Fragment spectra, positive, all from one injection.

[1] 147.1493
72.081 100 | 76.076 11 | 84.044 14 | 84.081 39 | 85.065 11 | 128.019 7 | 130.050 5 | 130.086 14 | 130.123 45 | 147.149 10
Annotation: Assigned ions: 130.123 C7H16NO+, 84.081 C5H10N+, 72.081 C4H10N+. Ion C7H19N2O+, likely [M+H]+ of C7H18N2O; structure open. Confidence 0.98. Retention 15 s.

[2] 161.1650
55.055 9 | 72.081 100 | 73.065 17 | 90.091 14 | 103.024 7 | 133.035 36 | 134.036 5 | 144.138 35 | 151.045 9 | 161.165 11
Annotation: Ion C8H21N2O+, likely [M+H]+ of C8H20N2O; structure open. Confidence 0.95. Retention 16 s.
Possible structures for C8H20N2O [M+H]+ (probability): 4-(4-aminobutylamino)butan-1-ol, NCCCCNCCCCO, p=0.26; CC(C)(CO)NCCCCN (in silico), p=0.03; something else, p=0.71

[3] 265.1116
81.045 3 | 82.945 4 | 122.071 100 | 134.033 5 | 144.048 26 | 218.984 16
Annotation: Fragment formulas: 144.048 C6H10NOS+, 122.071 C6H8N3+. Composition C12H17N4OS+; not identified further. Class: Diazines. Confidence 1.00. Retention 17 s.

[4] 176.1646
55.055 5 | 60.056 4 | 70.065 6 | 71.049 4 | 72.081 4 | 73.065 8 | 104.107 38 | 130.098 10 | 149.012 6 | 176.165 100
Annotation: Fragments: 104.107 C5H14NO+, 73.065 C4H9O+, 72.081 C4H10N+, 71.049 C4H7O+, 70.065 C4H8N+, 55.055 C4H7+. Composition C9H22NO2+; not identified further. Confidence 0.96. Retention 17 s.

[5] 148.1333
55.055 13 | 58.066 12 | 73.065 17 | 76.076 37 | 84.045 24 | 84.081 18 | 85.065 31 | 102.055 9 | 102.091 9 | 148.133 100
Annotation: Fragments: 85.065 C5H9O+, 84.081 C5H10N+, 76.076 C3H10NO+, 73.065 C4H9O+, 58.066 C3H8N+, 55.055 C4H7+. Ion C7H18NO2+, likely [M+H]+ of C7H17NO2; structure open. Confidence 0.98. Retention 17 s.
Possible structures for C7H17NO2 [M+H]+ (probability): 4-(3-hydroxypropylamino)butan-1-ol, OCCCCNCCCO, p=0.32; 3-(3-hydroxypropylamino)butan-1-ol, CC(CCO)NCCCO, p=0.03; something else, p=0.65

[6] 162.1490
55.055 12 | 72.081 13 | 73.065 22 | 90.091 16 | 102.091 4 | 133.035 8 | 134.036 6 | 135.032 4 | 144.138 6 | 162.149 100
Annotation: Assigned ions: 90.091 C4H12NO+, 73.065 C4H9O+, 72.081 C4H10N+, 55.055 C4H7+. Composition C8H20NO2+; not identified further. Confidence 1.00. Retention 18 s.

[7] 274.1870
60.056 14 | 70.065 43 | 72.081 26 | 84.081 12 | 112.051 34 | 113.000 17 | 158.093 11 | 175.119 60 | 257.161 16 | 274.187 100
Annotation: Main product ions: 175.119 C6H15N4O2+, 112.051 C4H6N3O+, 70.065 C4H8N+. Ion C11H24N5O3+, likely [M+H]+ of C11H23N5O3; structure open. Class: Carboxylic acids and derivatives. Confidence 0.94. Retention 19 s.
Possible structures for C11H23N5O3 [M+H]+ (probability): Arg-Val, CC(C)C(NC(=O)C(N)CCCNC(=N)N)C(=O)O, p=0.06; Valylarginine, CC(C)C(N)C(=O)NC(CCCNC(=N)N)C(=O)O, p=0.04; something else, p=0.90

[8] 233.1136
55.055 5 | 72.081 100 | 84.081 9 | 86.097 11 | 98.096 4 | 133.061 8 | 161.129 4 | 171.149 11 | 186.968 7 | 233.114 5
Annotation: Peaks explained: 86.097 C5H12N+, 72.081 C4H10N+. Ion C9H17N2O5+, likely [M+H]+ of C9H16N2O5; structure open. Class: Carboxylic acids and derivatives. Confidence 0.95. Retention 19 s.
Possible structures for C9H16N2O5 [M+H]+ (probability): H-val-asp-oh, CC(C)C(N)C(=O)NC(CC(=O)O)C(=O)O, p=0.14; something else, p=0.86

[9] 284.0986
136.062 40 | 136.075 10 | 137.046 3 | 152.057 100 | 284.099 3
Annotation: Assigned ions: 152.057 C5H6N5O+, 136.075 C8H10NO+, 136.062 C5H6N5+. Composition C10H14N5O5+; not identified further. Confidence 0.99. Retention 21 s.

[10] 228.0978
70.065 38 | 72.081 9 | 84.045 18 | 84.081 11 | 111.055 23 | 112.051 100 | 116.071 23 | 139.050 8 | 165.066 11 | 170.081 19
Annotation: Fragments: 116.071 C5H10NO2+, 112.051 C4H6N3O+, 70.065 C4H8N+. Ion C9H14N3O4+, likely [M+H]+ of C9H13N3O4; structure open. Confidence 0.98. Retention 21 s.
Possible structures for C9H13N3O4 [M+H]+ (probability): Deoxycytidine, N=c1ccn(C2CC(O)C(CO)O2)c(O)n1, p=0.10; something else, p=0.90

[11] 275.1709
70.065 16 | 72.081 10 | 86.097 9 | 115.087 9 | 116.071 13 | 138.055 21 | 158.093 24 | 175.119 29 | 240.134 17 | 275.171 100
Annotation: Main product ions: 175.119 C6H15N4O2+, 158.093 C6H12N3O2+. Ion C11H23N4O4+, likely [M+H]+ of C11H22N4O4; structure open. Class: Carboxylic acids and derivatives. Confidence 0.97. Retention 22 s.

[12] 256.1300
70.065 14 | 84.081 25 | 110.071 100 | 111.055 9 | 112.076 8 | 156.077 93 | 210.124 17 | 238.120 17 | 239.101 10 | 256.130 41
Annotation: Peaks explained: 156.077 C6H10N3O2+, 110.071 C5H8N3+, 84.081 C5H10N+. Ion formula probably C11H18N3O4+. Class: Carboxylic acids and derivatives. Confidence 0.69. Retention 22 s.

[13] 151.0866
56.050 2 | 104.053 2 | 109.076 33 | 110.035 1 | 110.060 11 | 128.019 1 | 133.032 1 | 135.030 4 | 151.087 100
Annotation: Composition C8H11N2O+; not identified further. Confidence 1.00. Retention 22 s.

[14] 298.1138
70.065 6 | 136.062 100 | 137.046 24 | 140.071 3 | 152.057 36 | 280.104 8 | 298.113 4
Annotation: Assigned ions: 280.104 C11H14N5O4+, 152.057 C5H6N5O+, 137.046 C5H5N4O+, 136.062 C5H6N5+. Composition C11H16N5O5+; not identified further. Class: Purine nucleosides. Confidence 1.00. Retention 23 s.

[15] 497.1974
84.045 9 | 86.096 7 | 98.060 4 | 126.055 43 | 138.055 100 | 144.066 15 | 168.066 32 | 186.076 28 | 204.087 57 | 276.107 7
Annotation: Peaks explained: 204.087 C8H14NO5+, 168.066 C8H10NO3+, 138.055 C7H8NO2+, 126.055 C6H8NO2+. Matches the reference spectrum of (NAG)(NAM)-None. Formula C19H32N2O13, ion [M+H]+, structure CC(=O)NC1C(OC2C(CO)OC(O)C(NC(C)=O)C2OC(C)C(=O)O)OC(CO)C(O)C1O. Belongs to Organic oxygen compounds > Organooxygen compounds. Retention 23 s.

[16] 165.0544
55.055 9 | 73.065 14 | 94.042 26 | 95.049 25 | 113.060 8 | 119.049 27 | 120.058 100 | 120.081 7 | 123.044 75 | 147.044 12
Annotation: Assigned ions: 147.044 C9H7O2+, 123.044 C7H7O2+, 119.049 C8H7O+, 95.049 C6H7O+. Composition C9H9O3+; not identified further. May be an in-source fragment. Confidence 1.00. Retention 24 s.

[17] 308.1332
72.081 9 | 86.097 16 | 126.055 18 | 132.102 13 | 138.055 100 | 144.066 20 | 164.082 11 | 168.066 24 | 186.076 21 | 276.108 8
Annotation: Assigned ions: 186.076 C8H12NO4+, 168.066 C8H10NO3+, 144.066 C6H10NO3+, 138.055 C7H8NO2+. Ion C12H22NO8+, likely [M+H]+ of C12H21NO8; structure open. Class: Organooxygen compounds. Confidence 0.94. Retention 24 s.
Possible structures for C12H21NO8 [M+H]+ (probability): COC1OC(CO)C(O)C(OC(C)C(=O)O)C1NC(C)=O, p=0.47; something else, p=0.53

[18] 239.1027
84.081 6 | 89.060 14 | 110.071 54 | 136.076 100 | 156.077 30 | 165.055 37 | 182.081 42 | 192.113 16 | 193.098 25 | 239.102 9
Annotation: Assigned ions: 182.081 C9H12NO3+, 165.055 C9H9O3+, 136.076 C8H10NO+. Composition C11H15N2O4+; not identified further. Class: Carboxylic acids and derivatives. Confidence 1.00. Retention 25 s.

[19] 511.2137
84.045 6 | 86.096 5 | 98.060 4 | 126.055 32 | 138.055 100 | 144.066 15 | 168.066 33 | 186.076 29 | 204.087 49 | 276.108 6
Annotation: Main product ions: 204.087 C8H14NO5+, 186.076 C8H12NO4+, 168.066 C8H10NO3+, 144.066 C6H10NO3+, 138.055 C7H8NO2+, 126.055 C6H8NO2+. Composition C20H35N2O13+; not identified further. Confidence 1.00. Retention 25 s.

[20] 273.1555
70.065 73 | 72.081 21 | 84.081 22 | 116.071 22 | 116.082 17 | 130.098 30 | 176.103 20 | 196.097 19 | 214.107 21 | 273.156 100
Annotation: Peaks explained: 130.098 C5H12N3O+, 70.065 C4H8N+. Ion C11H21N4O4+, likely [M+H]+ of C11H20N4O4; structure open. Class: Carboxylic acids and derivatives. Confidence 0.99. Retention 26 s.

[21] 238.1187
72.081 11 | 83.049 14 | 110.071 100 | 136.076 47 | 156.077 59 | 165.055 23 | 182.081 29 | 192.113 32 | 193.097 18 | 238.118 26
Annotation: Fragments: 156.077 C6H10N3O2+, 110.071 C5H8N3+. Ion C11H16N3O3+, likely [M+H]+ of C11H15N3O3; structure open. Class: Carboxylic acids and derivatives. Confidence 0.99. Retention 26 s.
Possible structures for C11H15N3O3 [M+H]+ (probability): CC=C(C)C(=O)NC(Cc1cnc[nH]1)C(=O)O, p=0.09; CCC=CC(=O)NC(Cc1cnc[nH]1)C(=O)O (in silico), p=0.04; something else, p=0.87

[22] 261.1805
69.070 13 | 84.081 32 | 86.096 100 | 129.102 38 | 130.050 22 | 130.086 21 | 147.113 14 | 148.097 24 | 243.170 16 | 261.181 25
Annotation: Assigned ions: 129.102 C6H13N2O+, 86.096 C5H12N+. Level 3: related to the [M+H]+ ion of Lysyl-Isoleucine, CCC(C)C(NC(=O)C(N)CCCCN)C(=O)O, with +O -HN (+0.9840 Da). Likely C12H24N2O4, observed as [M+H]+. Treat the relationship as a lead only. Retention 27 s.

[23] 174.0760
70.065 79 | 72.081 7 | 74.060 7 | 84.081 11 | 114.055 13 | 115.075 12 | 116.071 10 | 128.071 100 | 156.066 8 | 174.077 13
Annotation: Fragment formulas: 128.071 C6H10NO2+, 116.071 C5H10NO2+, 115.075 C6H11O2+, 114.055 C5H8NO2+, 84.081 C5H10N+, 70.065 C4H8N+. Ion C7H12NO4+, likely [M+H]+ of C7H11NO4; structure open. Class: Carboxylic acids and derivatives. Confidence 0.90. Retention 28 s.
Possible structures for C7H11NO4 [M+H]+ (probability): 2,6-Piperidinedicarboxylic acid, O=C(O)C1CCCC(C(=O)O)N1, p=0.13; something else, p=0.87

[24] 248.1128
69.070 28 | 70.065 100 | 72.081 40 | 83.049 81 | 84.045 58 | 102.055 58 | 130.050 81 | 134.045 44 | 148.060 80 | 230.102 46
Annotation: Fragment formulas: 83.049 C5H7O+, 70.065 C4H8N+. Ion C10H18NO6+, likely [M+H]+ of C10H17NO6; structure open. Class: Carboxylic acids and derivatives. Confidence 1.00. Retention 28 s.

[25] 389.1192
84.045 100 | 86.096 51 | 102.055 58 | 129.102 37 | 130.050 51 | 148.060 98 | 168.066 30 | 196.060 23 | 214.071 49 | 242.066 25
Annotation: Peaks explained: 148.060 C5H10NO4+, 102.055 C4H8NO2+, 84.045 C4H6NO+. Ion C15H21N2O10+, likely [M+H]+ of C15H20N2O10; structure open. Confidence 0.97. Retention 28 s.

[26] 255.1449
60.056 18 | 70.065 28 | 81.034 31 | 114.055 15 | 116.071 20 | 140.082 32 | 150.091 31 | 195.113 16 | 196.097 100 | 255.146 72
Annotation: Ion C11H19N4O3+, likely [M+H]+ of C11H18N4O3; structure open. Class: Carboxylic acids and derivatives. Confidence 0.96. Retention 29 s.

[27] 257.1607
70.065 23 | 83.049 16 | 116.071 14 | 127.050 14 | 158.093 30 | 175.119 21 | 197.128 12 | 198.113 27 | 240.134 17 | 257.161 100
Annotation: Main product ions: 198.113 C10H16NO3+, 158.093 C6H12N3O2+, 70.065 C4H8N+. Ion C11H21N4O3+, likely [M+H]+ of C11H20N4O3; structure open. Class: Carboxylic acids and derivatives. Confidence 0.95. Retention 32 s.

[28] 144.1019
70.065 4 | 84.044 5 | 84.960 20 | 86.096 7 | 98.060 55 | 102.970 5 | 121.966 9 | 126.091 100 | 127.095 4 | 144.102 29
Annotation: Peaks explained: 126.091 C7H12NO+, 98.060 C5H8NO+. Composition C7H14NO2+; not identified further. Confidence 0.97. Retention 33 s.

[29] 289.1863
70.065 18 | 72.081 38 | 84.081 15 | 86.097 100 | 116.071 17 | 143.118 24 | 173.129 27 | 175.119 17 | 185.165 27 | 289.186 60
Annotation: Main product ions: 173.129 C8H17N2O2+, 86.097 C5H12N+, 72.081 C4H10N+. Ion C12H25N4O4+, likely [M+H]+ of C12H24N4O4; structure open. Confidence 0.95. Retention 34 s.

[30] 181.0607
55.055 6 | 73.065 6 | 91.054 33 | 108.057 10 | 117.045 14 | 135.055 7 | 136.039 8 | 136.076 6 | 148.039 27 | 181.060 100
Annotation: Fragments: 136.039 C7H6NO2+, 135.055 C7H7N2O+, 117.045 C7H5N2+, 91.054 C7H7+. Composition C8H9N2O3+; not identified further. May be an in-source fragment. Confidence 0.97. Retention 35 s.

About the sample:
Source given for the study: environmental samples
MS platform: Q Exactive
Preparation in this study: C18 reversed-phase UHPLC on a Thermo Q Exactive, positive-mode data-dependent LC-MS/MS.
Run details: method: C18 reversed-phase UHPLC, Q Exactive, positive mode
Dataset: EMP 500 Metabolomics
Keywords: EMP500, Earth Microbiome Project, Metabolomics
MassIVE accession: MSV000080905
